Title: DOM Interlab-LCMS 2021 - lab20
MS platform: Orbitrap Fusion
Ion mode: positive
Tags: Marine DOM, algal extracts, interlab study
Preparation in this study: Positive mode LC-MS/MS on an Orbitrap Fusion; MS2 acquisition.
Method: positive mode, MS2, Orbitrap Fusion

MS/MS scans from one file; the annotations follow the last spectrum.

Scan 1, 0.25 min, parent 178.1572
178.1568	100	C12H20N+ (precursor)
133.0996	19	C10H13+
162.1257	15	C11H16N+
176.1413	9
120.0793	3	C8H10N+
136.1105	2	C9H14N+
134.0950	1	C9H12N+
148.1103	1	C10H14N+
160.1102	1
Scan 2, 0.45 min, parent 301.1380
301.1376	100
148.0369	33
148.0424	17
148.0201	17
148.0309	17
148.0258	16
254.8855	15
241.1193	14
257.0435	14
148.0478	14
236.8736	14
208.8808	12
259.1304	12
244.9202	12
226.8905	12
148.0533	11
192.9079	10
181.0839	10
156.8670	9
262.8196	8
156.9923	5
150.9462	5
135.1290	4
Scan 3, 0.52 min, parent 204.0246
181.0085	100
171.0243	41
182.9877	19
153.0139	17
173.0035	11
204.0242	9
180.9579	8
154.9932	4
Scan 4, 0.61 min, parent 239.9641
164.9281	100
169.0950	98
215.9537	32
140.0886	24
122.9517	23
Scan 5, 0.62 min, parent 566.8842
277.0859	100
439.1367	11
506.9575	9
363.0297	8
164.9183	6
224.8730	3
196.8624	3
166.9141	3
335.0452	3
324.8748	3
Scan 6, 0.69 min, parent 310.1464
310.1454	100	C12H24NO8+ (precursor)
158.0792	46	C7H12NO3+
292.1356	44	C12H22NO7+
218.0996	30	C9H16NO5+
278.1204	19	C11H20NO7+
130.0847	19	C6H12NO2+
148.0950	19	C6H14NO3+
292.1530	11
274.1251	11	C12H20NO6+
260.1097	10	C11H18NO6+
144.0638	9	C6H10NO3+
146.0794	8	C6H12NO3+
242.0993	6	C11H16NO5+
148.0350	3
190.1045	3	C8H16NO4+
165.0525	2	C9H9O3+
127.0373	2	C6H7O3+
164.0687	2	C9H10NO2+
169.0475	2	C8H9O4+
224.0890	2	C11H14NO4+
136.0740	2	C8H10NO+
140.0688	2	C7H10NO2+
200.0890	2	C9H14NO4+
167.0320	2	C8H7O4+
131.0686	2	C6H11O3+
148.0421	2
139.0370	2	C7H7O3+
126.0533	2
256.1149	2
186.0740	2
182.0786	2
137.0580	2
168.0638	2
172.0946	2
138.0531	2
148.0217	2
Scan 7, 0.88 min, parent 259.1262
259.1259	100	C11H19N2O5+ (precursor)
244.1027	29	C10H16N2O5+•
184.0822	24	C8H12N2O3+•
213.0847	11	C9H13N2O4+
223.1054	5	C11H15N2O3+
185.0899	5	C8H13N2O3+
212.0769	4	C9H12N2O4+•
151.0850	2	C8H11N2O+
208.0820	2
199.1055	2	C9H15N2O3+
170.0793	1	C8H12NO3+
163.0849	1	C9H11N2O+
214.0925	1
211.1055	1	C10H15N2O3+
241.1157	1	C11H17N2O4+
183.0746	1	C8H11N2O3+
153.0642	1
166.0719	1
181.0952	1
Scan 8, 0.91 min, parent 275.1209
275.1203	100	C11H19N2O6+ (precursor)
260.0970	18	C10H16N2O6+•
200.0766	11	C8H12N2O4+•
229.0790	5	C9H13N2O5+
227.0998	3	C10H15N2O4+
167.0795	3	C8H11N2O2+
213.0843	3	C9H13N2O4+
211.0687	2	C9H11N2O4+
228.0713	2	C9H12N2O5+•
239.0995	2	C11H15N2O4+
201.0845	2	C8H13N2O4+
152.0562	2
212.0766	2
184.0581	1	C8H10NO4+
215.0999	1	C9H15N2O4+
140.0689	1	C7H10NO2+
198.0737	1	C9H12NO4+
168.0635	1	C8H10NO3+
257.1102	1	C11H17N2O5+
180.0634	1	C9H10NO3+
165.0639	1	C8H9N2O2+
169.0587	1	C7H9N2O3+
212.0526	1
126.0534	1
122.0585	1
152.0685	1
154.0718	1
Scan 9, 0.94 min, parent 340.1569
162.0741	100	C6H12NO4+
340.1562	43	C13H26NO9+ (precursor)
308.1305	35	C12H22NO8+
322.1459	23	C13H24NO8+
146.0794	22	C6H12NO3+
144.0636	13	C6H10NO3+
290.1202	12	C12H20NO7+
126.0535	10	C6H8NO2+
296.0671	9
176.0898	8	C7H14NO4+
304.1357	6	C13H22NO7+
194.1000	6	C7H16NO5+
160.0947	5	C7H14NO3+
272.1101	4	C12H18NO6+
278.0574	4
322.0480	4
158.0792	4
127.0375	4
128.0690	4
138.0532	3
Scan 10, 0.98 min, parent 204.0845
138.0533	100	C7H8NO2+
126.0535	38	C6H8NO2+
144.0638	35	C6H10NO3+
181.0085	16
168.0634	11	C8H10NO3+
186.0738	7	C8H12NO4+
171.0243	6
204.0846	5	C8H14NO5+ (precursor)
127.0930	4
153.0138	3
Scan 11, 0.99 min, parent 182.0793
136.0741	100	C8H10NO+
123.0426	46	C7H7O2+
165.0526	33	C9H9O3+
147.0423	18	C9H7O2+
182.0791	13	C9H12NO3+ (precursor)
138.0533	9	C7H8NO2+
164.0686	4	C9H10NO2+
Scan 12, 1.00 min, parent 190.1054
190.1049	100	C8H16NO4+ (precursor)
132.1003	32	C6H14NO2+
130.0846	23	C6H12NO2+
149.0215	19
166.9411	16
143.9253	14
144.1002	12	C7H14NO2+
172.0950	12	C8H14NO3+
140.0691	11	C7H10NO2+
158.0791	10	C7H12NO3+
121.9648	9
158.1155	8
126.0533	6	C6H8NO2+
125.9149	5
154.0478	5
162.0895	5
149.0100	4
125.0008	4
121.0268	4
160.0847	4
172.0583	4
154.0840	4	C8H12NO2+
155.0684	3	C8H11O3+
128.0690	3	C6H10NO2+
173.0782	3	C8H13O4+
131.0686	3	C6H11O3+
123.0424	3	C7H7O2+
127.0736	3	C7H11O2+
131.9727	3
130.9997	3
140.1049	3
166.9854	2
172.1095	2
167.0530	2
148.9306	2
122.0584	2	C7H8NO+

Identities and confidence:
1 (178.1572): C12H20N+; most likely C12H19N as [M+H]+. No structure assigned. (p = 0.98).
Chance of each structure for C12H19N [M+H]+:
- 2,6-Diisopropylaniline, CC(C)c1cccc(C(C)C)c1N (0.31)
- not listed (0.69)
2 (301.1380): Unassigned.
3 (204.0246): No confident match or formula.
4 (239.9641): No confident match or formula.
5 (566.8842): Not annotated.
6 (310.1464): The ion is C12H24NO8+.
7 (259.1262): C11H19N2O5+; most likely C11H18N2O5 as [M+H]+. No structure assigned.
Chance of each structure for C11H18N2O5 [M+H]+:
- aplysiapalythine C, CN=C1CC(O)(CO)CC(NCC(=O)O)=C1OC (0.29)
- COC1=C(NC=C(O)CO)CC(O)(CO)CC1=N (in silico) (0.06)
- not listed (0.65)
8 (275.1209): C11H19N2O6+; most likely C11H18N2O6 as [M+H]+. No structure assigned.
9 (340.1569): The ion is C13H26NO9+. Likely class: Organooxygen compounds. (p = 1.00)
10 (204.0845): The ion is C8H14NO5+. Possibly formed in the source. (p = 1.00)
11 (182.0793): The ion is C9H12NO3+.
12 (190.1054): The ion is C8H16NO4+.
